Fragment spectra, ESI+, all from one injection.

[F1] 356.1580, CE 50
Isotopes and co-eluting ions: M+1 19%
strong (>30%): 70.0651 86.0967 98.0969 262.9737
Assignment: C14H27KN3O5+; most likely C14H27N3O5 as [M+K]+. No structure assigned. Another ion of the same compound would help confirm this. Elutes at 5.9 min.
Peaks: m/z 98.0969 C6H12N+ | m/z 86.0967 C5H12N+ | m/z 70.0651 C4H8N+

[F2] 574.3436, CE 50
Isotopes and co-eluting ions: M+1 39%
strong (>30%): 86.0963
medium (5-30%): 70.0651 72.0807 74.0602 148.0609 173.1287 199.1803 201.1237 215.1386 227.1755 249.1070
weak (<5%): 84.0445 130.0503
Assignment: The ion is C26H48N5O9+. Elutes at 5.9 min.
Peaks: m/z 227.1755 C12H23N2O2+ | m/z 215.1386 C10H19N2O3+ | m/z 201.1237 C9H17N2O3+ | m/z 199.1803 C11H23N2O+ | m/z 173.1287 C8H17N2O2+ | m/z 130.0503 C5H8NO3+ | m/z 86.0963 C5H12N+ | m/z 84.0445 C4H6NO+ | m/z 74.0602 C3H8NO+ | m/z 72.0807 C4H10N+ | m/z 70.0651 C4H8N+

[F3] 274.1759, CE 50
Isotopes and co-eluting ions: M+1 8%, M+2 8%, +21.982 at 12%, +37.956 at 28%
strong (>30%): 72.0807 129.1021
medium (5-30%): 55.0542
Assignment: C12H24N3O4+; most likely C12H23N3O4 as [M+H]+. No structure assigned. Elutes at 5.9 min.
Peaks: m/z 129.1021 C6H13N2O+ | m/z 72.0807 C4H10N+ | m/z 55.0542 C4H7+
Ranked candidates for C12H23N3O4 [M+H]+: Gly-Val-Val, CC(C)C(NC(=O)C(NC(=O)CN)C(C)C)C(=O)O, p=45% | Val-Gly-Val, CC(C)C(N)C(=O)NCC(=O)NC(C(=O)O)C(C)C, p=5% | other, p=50%

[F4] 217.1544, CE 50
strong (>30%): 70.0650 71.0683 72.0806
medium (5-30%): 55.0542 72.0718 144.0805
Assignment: The ion is C10H21N2O3+. Class: Carboxylic acids and derivatives. Elutes at 5.9 min.
Peaks: m/z 72.0806 C4H10N+ | m/z 70.0650 C4H8N+ | m/z 55.0542 C4H7+

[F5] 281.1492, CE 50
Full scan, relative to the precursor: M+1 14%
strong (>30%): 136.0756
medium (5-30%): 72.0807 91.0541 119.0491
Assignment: Putatively Tyrosyl-Valine (C14H20N2O4, [M+H]+): CC(C)C(NC(=O)C(N)Cc1ccc(O)cc1)C(=O)O. Elutes at 5.9 min.
Peaks: m/z 136.0756 C8H10NO+ tyrosine immonium | m/z 119.0491 C8H7O+ | m/z 91.0541 C7H7+ benzyl/tropylium | m/z 72.0807 C4H10N+ valine immonium

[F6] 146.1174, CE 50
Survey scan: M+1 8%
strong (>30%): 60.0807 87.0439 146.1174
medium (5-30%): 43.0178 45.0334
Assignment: The ion is C7H16NO2+. Elutes at 6.0 min.
Peaks: m/z 146.1174 precursor | m/z 87.0439 C4H7O2+ loss of C3H9N | m/z 60.0807 C3H10N+ loss of C4H6O2 | m/z 45.0334 C2H5O+ | m/z 43.0178 C2H3O+

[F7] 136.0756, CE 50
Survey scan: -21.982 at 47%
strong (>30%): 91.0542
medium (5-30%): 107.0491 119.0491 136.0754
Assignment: The ion is C8H10NO+. Possibly formed in the source. Elutes at 6.0 min.
Peaks: m/z 136.0754 precursor | m/z 119.0491 C8H7O+ loss of NH3 | m/z 107.0491 C7H7O+ loss of CH3N | m/z 91.0542 C7H7+ loss of CH3NO

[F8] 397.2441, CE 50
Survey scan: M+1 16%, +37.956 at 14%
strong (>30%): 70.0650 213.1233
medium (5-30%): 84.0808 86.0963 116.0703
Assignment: C19H33N4O5+; most likely C19H32N4O5 as [M+H]+. No structure assigned. Class: Polypeptides. Elutes at 6.0 min.
Peaks: m/z 213.1233 C10H17N2O3+ | m/z 116.0703 C5H10NO2+ | m/z 86.0963 C5H12N+ | m/z 84.0808 C5H10N+ | m/z 70.0650 C4H8N+
Ranked candidates for C19H32N4O5 [M+H]+: CC(C)CC(N)C(=O)NC(C)C(=O)N1CCCC1C(=O)N1CCCC1C(=O)O (in silico), p=5% | CC(C)CC(NC(=O)C(C)N)C(=O)N1CCCC1C(=O)N1CCCC1C(=O)O (in silico), p=4% | CCC(C)C(NC(=O)C(C)N)C(=O)N1CCCC1C(=O)N1CCCC1C(=O)O (in silico), p=4% | CCC(C)C(N)C(=O)NC(C)C(=O)N1CCCC1C(=O)N1CCCC1C(=O)O (in silico), p=3% | other, p=84%

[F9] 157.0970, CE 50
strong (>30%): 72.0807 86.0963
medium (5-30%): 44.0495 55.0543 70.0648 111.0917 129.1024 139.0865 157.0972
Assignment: C7H13N2O2+; most likely C7H12N2O2 as [M+H]+. No structure assigned. Elutes at 6.0 min.
Peaks: m/z 157.0972 precursor | m/z 139.0865 C7H11N2O+ loss of H2O | m/z 129.1024 C6H13N2O+ loss of CO | m/z 111.0917 C6H11N2+ loss of CH2O2 | m/z 86.0963 C5H12N+ loss of C2HNO2 | m/z 72.0807 C4H10N+ loss of C3H3NO2 | m/z 70.0648 C4H8N+ loss of C3H5NO2 | m/z 55.0543 C4H7+ | m/z 44.0495 C2H6N+

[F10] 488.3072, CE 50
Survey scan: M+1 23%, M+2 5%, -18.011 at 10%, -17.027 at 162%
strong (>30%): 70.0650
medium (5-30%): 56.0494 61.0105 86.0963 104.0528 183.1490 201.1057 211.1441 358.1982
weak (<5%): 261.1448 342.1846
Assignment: The ion is C22H42N5O7+. Another ion of the same compound would help confirm this. Elutes at 6.0 min.
Peaks: m/z 261.1448 C11H21N2O5+ | m/z 211.1441 C11H19N2O2+ | m/z 183.1490 C10H19N2O+ | m/z 86.0963 C5H12N+ | m/z 70.0650 C4H8N+ | m/z 56.0494 C3H6N+

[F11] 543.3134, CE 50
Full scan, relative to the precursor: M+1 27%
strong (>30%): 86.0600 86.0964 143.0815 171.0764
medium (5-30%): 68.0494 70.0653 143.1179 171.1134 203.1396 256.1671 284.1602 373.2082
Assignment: C24H43N6O8+; most likely C24H42N6O8 as [M+H]+. No structure assigned. Class: Carboxylic acids and derivatives. Elutes at 6.0 min.
Peaks: m/z 373.2082 C16H29N4O6+ | m/z 284.1602 C13H22N3O4+ | m/z 203.1396 C9H19N2O3+ | m/z 171.1134 C8H15N2O2+ | m/z 171.0764 C7H11N2O3+ | m/z 143.1179 C7H15N2O+ | m/z 143.0815 C6H11N2O2+ | m/z 86.0964 C5H12N+ | m/z 86.0600 C4H8NO+ | m/z 70.0653 C4H8N+ | m/z 68.0494 C4H6N+

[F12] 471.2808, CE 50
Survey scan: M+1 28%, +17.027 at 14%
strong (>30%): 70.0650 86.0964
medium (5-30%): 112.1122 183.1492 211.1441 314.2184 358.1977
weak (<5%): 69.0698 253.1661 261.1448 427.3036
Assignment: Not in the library, but it fragments like diprotin A (CCC(C)C(N)C(=O)N1CCCC1C(=O)NC(C(=O)O)C(C)CC) offset by +129.0426 = +C5H7NO3. Likely C22H38N4O7, observed as [M+H]+. The link is tentative. Elutes at 6.0 min.
Peaks: m/z 358.1977 C16H28N3O6+ | m/z 261.1448 C11H21N2O5+ | m/z 211.1441 C11H19N2O2+ | m/z 183.1492 C10H19N2O+ | m/z 86.0964 C5H12N+ | m/z 70.0650 C4H8N+ | m/z 69.0698 C5H9+

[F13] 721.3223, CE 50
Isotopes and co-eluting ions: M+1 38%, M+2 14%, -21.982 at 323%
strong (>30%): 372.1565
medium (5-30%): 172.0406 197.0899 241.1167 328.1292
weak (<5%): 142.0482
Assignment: The ion is C28H54N6NaO10S2+. Class: Carboxylic acids and derivatives. Elutes at 6.0 min.
Peaks: m/z 197.0899 C7H14N2NaO3+ | m/z 172.0406 C5H11NNaO2S+

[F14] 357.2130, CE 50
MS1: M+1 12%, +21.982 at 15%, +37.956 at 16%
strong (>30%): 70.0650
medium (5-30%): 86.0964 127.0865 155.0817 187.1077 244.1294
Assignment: C16H29N4O5+; most likely C16H28N4O5 as [M+H]+. No structure assigned. Elutes at 6.0 min.
Peaks: m/z 244.1294 C10H18N3O4+ | m/z 187.1077 C8H15N2O3+ | m/z 155.0817 C7H11N2O2+ | m/z 127.0865 C6H11N2O+ | m/z 86.0964 C5H12N+ | m/z 70.0650 C4H8N+
Ranked candidates for C16H28N4O5 [M+H]+: CCC(C)C(N)C(=O)NCC(=O)N1CCCC1C(=O)NC(C)C(=O)O (in silico), p=20% | other, p=80%

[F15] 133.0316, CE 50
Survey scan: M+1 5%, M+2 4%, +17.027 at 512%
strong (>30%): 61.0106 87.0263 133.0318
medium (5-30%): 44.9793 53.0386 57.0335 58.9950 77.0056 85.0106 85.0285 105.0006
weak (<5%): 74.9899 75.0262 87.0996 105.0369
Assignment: The ion is C5H9O2S+. Elutes at 6.0 min.
Peaks: m/z 133.0318 precursor | m/z 105.0369 C4H9OS+ loss of CO | m/z 105.0006 C3H5O2S+ loss of C2H4 | m/z 87.0263 C4H7S+ loss of CH2O2 | m/z 85.0285 C4H5O2+ loss of CH4S | m/z 85.0106 C4H5S+ loss of CH4O2 | m/z 77.0056 C2H5OS+ loss of C3H4O | m/z 75.0262 C3H7S+ loss of C2H2O2 | m/z 74.9899 C2H3OS+ loss of C3H6O | m/z 61.0106 C2H5S+ loss of C3H4O2 | m/z 58.9950 C2H3S+ loss of C3H6O2 | m/z 57.0335 C3H5O+ loss of C2H4OS | m/z 53.0386 C4H5+ loss of CH4O2S | m/z 44.9793 CHS+ loss of C4H8O2

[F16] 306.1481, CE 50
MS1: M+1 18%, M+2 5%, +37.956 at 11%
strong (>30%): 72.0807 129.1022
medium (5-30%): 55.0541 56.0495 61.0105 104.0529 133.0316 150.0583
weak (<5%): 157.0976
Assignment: C12H24N3O4S+; most likely C12H23N3O4S as [M+H]+. No structure assigned. Class: Carboxylic acids and derivatives. Elutes at 6.0 min.
Peaks: m/z 157.0976 C7H13N2O2+ | m/z 150.0583 C5H12NO2S+ | m/z 133.0316 C5H9O2S+ | m/z 129.1022 C6H13N2O+ | m/z 104.0529 C4H10NS+ | m/z 72.0807 C4H10N+ | m/z 61.0105 C2H5S+ | m/z 56.0495 C3H6N+ | m/z 55.0541 C4H7+
Ranked candidates for C12H23N3O4S [M+H]+: Val-Gly-Met, CSCCC(NC(=O)CNC(=O)C(N)C(C)C)C(=O)O, p=23% | Gly-Val-Met, CSCCC(NC(=O)C(NC(=O)CN)C(C)C)C(=O)O, p=10% | other, p=67%

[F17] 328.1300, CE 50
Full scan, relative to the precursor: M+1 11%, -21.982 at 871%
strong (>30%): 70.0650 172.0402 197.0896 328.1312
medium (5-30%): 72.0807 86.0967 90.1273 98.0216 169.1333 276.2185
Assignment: C12H23N3NaO4S+; most likely C12H23N3O4S as [M+Na]+. No structure assigned. Class: Carboxylic acids and derivatives. Elutes at 6.1 min.
Peaks: m/z 328.1312 precursor | m/z 197.0896 C7H14N2NaO3+ | m/z 169.1333 C9H17N2O+ | m/z 98.0216 C2H5NNaO2+ | m/z 86.0967 C5H12N+ | m/z 72.0807 C4H10N+ | m/z 70.0650 C4H8N+
Ranked candidates for C12H23N3O4S [M+Na]+: Gly-Val-Met, CSCCC(NC(=O)C(NC(=O)CN)C(C)C)C(=O)O, p=14% | Val-Gly-Met, CSCCC(NC(=O)CNC(=O)C(N)C(C)C)C(=O)O, p=3% | other, p=83%

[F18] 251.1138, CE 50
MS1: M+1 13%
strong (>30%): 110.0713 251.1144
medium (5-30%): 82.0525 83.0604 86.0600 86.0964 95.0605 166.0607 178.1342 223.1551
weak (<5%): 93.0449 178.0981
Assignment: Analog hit: Cyclo(his-pro) | O=C1NC(Cc2cnc[nH]2)C(=O)N2CCCC12 | [M+H]+ | delta +15.9949 | +O. Formula C11H14N4O3, [M+H]+. Suggests an extra oxygen (hydroxylated or oxidized form). The link is tentative. Elutes at 6.1 min.
Peaks: m/z 251.1144 precursor | m/z 178.0981 C9H12N3O+ loss of C2H3NO2 | m/z 166.0607 C7H8N3O2+ loss of C4H7NO | m/z 110.0713 C5H8N3+ | m/z 95.0605 C5H7N2+ | m/z 93.0449 C5H5N2+ | m/z 86.0600 C4H8NO+ | m/z 83.0604 C4H7N2+

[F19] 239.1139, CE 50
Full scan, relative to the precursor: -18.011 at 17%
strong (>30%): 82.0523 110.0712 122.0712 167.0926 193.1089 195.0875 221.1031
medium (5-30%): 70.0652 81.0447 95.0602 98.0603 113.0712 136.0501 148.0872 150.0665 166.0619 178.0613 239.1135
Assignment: The ion is C10H15N4O3+. Possibly formed in the source. Elutes at 6.1 min.
Peaks: m/z 239.1135 precursor | m/z 221.1031 C10H13N4O2+ loss of H2O | m/z 195.0875 C8H11N4O2+ loss of C2H4O | m/z 193.1089 C9H13N4O+ loss of CH2O2 | m/z 178.0613 C8H8N3O2+ loss of C2H7NO | m/z 167.0926 C7H11N4O+ loss of C3H4O2 | m/z 166.0619 C7H8N3O2+ loss of C3H7NO | m/z 150.0665 C7H8N3O+ loss of C3H7NO2 | m/z 148.0872 C8H10N3+ loss of C2H5NO3 | m/z 136.0501 C6H6N3O+ | m/z 122.0712 C6H8N3+ | m/z 113.0712 C5H9N2O+ | m/z 110.0712 C5H8N3+ | m/z 98.0603 C5H8NO+ | m/z 95.0602 C5H7N2+ | m/z 81.0447 C4H5N2+ | m/z 70.0652 C4H8N+

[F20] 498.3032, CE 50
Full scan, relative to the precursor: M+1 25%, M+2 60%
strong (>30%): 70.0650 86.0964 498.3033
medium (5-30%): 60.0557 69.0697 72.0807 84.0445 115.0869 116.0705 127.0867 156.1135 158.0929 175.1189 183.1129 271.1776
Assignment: The ion is C22H40N7O6+. Class: Polypeptides. Elutes at 6.2 min.
Peaks: m/z 498.3033 precursor | m/z 183.1129 C9H15N2O2+ | m/z 175.1189 C6H15N4O2+ | m/z 158.0929 C6H12N3O2+ | m/z 156.1135 C7H14N3O+ | m/z 127.0867 C6H11N2O+ | m/z 116.0705 C5H10NO2+ | m/z 115.0869 C5H11N2O+ | m/z 86.0964 C5H12N+ | m/z 84.0445 C4H6NO+ | m/z 72.0807 C4H10N+ | m/z 70.0650 C4H8N+ | m/z 69.0697 C5H9+

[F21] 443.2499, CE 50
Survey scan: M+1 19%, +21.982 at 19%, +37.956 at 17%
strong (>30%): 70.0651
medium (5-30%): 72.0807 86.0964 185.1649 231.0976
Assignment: C20H35N4O7+; most likely C20H34N4O7 as [M+H]+. No structure assigned. Elutes at 6.2 min.
Peaks: m/z 231.0976 C9H15N2O5+ | m/z 185.1649 C10H21N2O+ | m/z 86.0964 C5H12N+ | m/z 72.0807 C4H10N+ | m/z 70.0651 C4H8N+
Ranked candidates for C20H34N4O7 [M+H]+: CCC(C)C(N)C(=O)NC(C(=O)N1CCCC1C(=O)NC(CC(=O)O)C(=O)O)C(C)C (in silico), p=8% | CCC(C)C(NC(=O)C(N)C(C)C)C(=O)N1CCCC1C(=O)NC(CC(=O)O)C(=O)O (in silico), p=3% | other, p=89%

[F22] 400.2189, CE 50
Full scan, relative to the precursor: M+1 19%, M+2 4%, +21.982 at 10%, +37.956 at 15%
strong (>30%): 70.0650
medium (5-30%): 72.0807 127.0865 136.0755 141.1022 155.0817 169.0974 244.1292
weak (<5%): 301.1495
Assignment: C17H30N5O6+; most likely C17H29N5O6 as [M+H]+. No structure assigned. Class: Polypeptides. Elutes at 6.2 min.
Peaks: m/z 244.1292 C10H18N3O4+ | m/z 169.0974 C8H13N2O2+ | m/z 155.0817 C7H11N2O2+ | m/z 141.1022 C7H13N2O+ | m/z 136.0755 C8H10NO+ | m/z 127.0865 C6H11N2O+ | m/z 72.0807 C4H10N+ | m/z 70.0650 C4H8N+
Ranked candidates for C17H29N5O6 [M+H]+: CC(NC(=O)C1CCCN1C(=O)CNC(=O)C(N)C(C)C)C(=O)NCC(=O)O (in silico), p=20% | other, p=80%

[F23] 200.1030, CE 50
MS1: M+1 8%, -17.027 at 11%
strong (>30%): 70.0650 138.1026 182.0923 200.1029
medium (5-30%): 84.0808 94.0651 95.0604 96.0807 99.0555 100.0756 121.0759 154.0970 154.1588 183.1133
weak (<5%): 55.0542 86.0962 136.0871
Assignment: C8H14N3O3+; most likely C8H13N3O3 as [M+H]+. No structure assigned. Class: Carboxylic acids and derivatives. Elutes at 6.2 min.
Peaks: m/z 200.1029 precursor | m/z 182.0923 C8H12N3O2+ loss of H2O | m/z 154.0970 C7H12N3O+ loss of CH2O2 | m/z 138.1026 C7H12N3+ loss of CH2O3 | m/z 136.0871 C7H10N3+ loss of CH2O2 + H2O | m/z 121.0759 C7H9N2+ loss of CH5NO3 | m/z 100.0756 C5H10NO+ | m/z 99.0555 C4H7N2O+ | m/z 96.0807 C6H10N+ | m/z 95.0604 C5H7N2+ | m/z 94.0651 C6H8N+ | m/z 86.0962 C5H12N+ | m/z 84.0808 C5H10N+ | m/z 70.0650 C4H8N+ | m/z 55.0542 C4H7+

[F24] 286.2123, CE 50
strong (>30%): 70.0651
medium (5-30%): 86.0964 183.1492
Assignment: C14H28N3O3+; most likely C14H27N3O3 as [M+H]+. No structure assigned. Class: Carboxylic acids and derivatives. Elutes at 6.2 min.
Peaks: m/z 183.1492 C10H19N2O+ | m/z 86.0964 C5H12N+ | m/z 70.0651 C4H8N+

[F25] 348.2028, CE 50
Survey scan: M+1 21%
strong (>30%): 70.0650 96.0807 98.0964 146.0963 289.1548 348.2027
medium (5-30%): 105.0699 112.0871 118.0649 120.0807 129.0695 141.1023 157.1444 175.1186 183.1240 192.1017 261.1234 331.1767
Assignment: The ion is C17H26N5O3+. Class: Carboxylic acids and derivatives. Elutes at 6.2 min.
Peaks: m/z 348.2027 precursor | m/z 331.1767 C17H23N4O3+ loss of NH3 | m/z 289.1548 C16H21N2O3+ loss of CH5N3 | m/z 261.1234 C14H17N2O3+ loss of C3H9N3 | m/z 192.1017 C11H14NO2+ | m/z 183.1240 C8H15N4O+ | m/z 175.1186 C6H15N4O2+ | m/z 157.1444 C7H17N4+ | m/z 146.0963 C10H12N+ | m/z 141.1023 C7H13N2O+ | m/z 129.0695 C10H9+ | m/z 120.0807 C8H10N+ | m/z 118.0649 C8H8N+ | m/z 112.0871 C5H10N3+ | m/z 105.0699 C8H9+ | m/z 98.0964 C6H12N+ | m/z 96.0807 C6H10N+ | m/z 70.0650 C4H8N+

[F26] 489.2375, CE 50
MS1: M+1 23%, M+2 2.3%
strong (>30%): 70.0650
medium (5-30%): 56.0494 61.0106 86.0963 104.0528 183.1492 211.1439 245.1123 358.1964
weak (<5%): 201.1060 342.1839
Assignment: C21H37N4O7S+; most likely C21H36N4O7S as [M+H]+. No structure assigned. Class: Polypeptides. Elutes at 6.2 min.
Peaks: m/z 358.1964 C16H28N3O6+ | m/z 342.1839 C16H28N3O3S+ | m/z 245.1123 C10H17N2O5+ | m/z 211.1439 C11H19N2O2+ | m/z 201.1060 C9H17N2OS+ | m/z 183.1492 C10H19N2O+ | m/z 104.0528 C4H10NS+ | m/z 86.0963 C5H12N+ | m/z 70.0650 C4H8N+ | m/z 61.0106 C2H5S+ | m/z 56.0494 C3H6N+
Ranked candidates for C21H36N4O7S [M+H]+: CCC(C)C(NC(=O)C1CCCN1C(=O)C(N)CCSC)C(=O)NC(CCC(=O)O)C(=O)O (in silico), p=15% | other, p=85%

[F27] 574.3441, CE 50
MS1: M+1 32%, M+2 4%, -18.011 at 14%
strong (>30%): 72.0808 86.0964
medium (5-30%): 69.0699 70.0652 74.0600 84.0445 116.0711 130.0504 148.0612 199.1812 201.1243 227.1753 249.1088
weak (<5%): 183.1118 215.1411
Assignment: C26H48N5O9+; most likely C26H47N5O9 as [M+H]+. No structure assigned. Elutes at 6.2 min.
Peaks: m/z 249.1088 C9H17N2O6+ | m/z 227.1753 C12H23N2O2+ | m/z 199.1812 C11H23N2O+ | m/z 183.1118 C9H15N2O2+ | m/z 130.0504 C5H8NO3+ | m/z 116.0711 C5H10NO2+ | m/z 86.0964 C5H12N+ | m/z 84.0445 C4H6NO+ | m/z 74.0600 C3H8NO+ | m/z 72.0808 C4H10N+ | m/z 70.0652 C4H8N+ | m/z 69.0699 C5H9+

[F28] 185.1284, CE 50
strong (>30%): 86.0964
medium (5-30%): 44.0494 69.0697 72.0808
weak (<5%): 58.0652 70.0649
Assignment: The ion is C9H17N2O2+. Class: Carboxylic acids and derivatives. Elutes at 6.3 min.
Peaks: m/z 86.0964 C5H12N+ loss of C4H5NO2 | m/z 72.0808 C4H10N+ | m/z 70.0649 C4H8N+ | m/z 69.0697 C5H9+ | m/z 58.0652 C3H8N+ | m/z 44.0494 C2H6N+

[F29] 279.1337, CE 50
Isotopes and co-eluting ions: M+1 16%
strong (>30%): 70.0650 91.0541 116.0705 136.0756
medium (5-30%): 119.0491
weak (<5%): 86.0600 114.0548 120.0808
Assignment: Putatively tyrosyl-proline (C14H18N2O4, [M+H]+): NC(Cc1ccc(O)cc1)C(=O)N1CCCC1C(=O)O. Class: Carboxylic acids and derivatives. Elutes at 6.3 min.
Peaks: m/z 136.0756 C8H10NO+ tyrosine immonium | m/z 119.0491 C8H7O+ | m/z 116.0705 C5H10NO2+ from *N1CCCC1C(=O)O | m/z 114.0548 C5H8NO2+ from *N1CCCC1C(=O)O | m/z 91.0541 C7H7+ benzyl/tropylium | m/z 70.0650 C4H8N+ pyrrolinium (proline/pyrrolidine immonium)

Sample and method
Species: Escherichia coli
Acquired on: Thermo Orbitrap Exploris 240
Time: 2 h
Strain: clinical isolate
Dose: 4x MIC
Material: culture supernatant
Title: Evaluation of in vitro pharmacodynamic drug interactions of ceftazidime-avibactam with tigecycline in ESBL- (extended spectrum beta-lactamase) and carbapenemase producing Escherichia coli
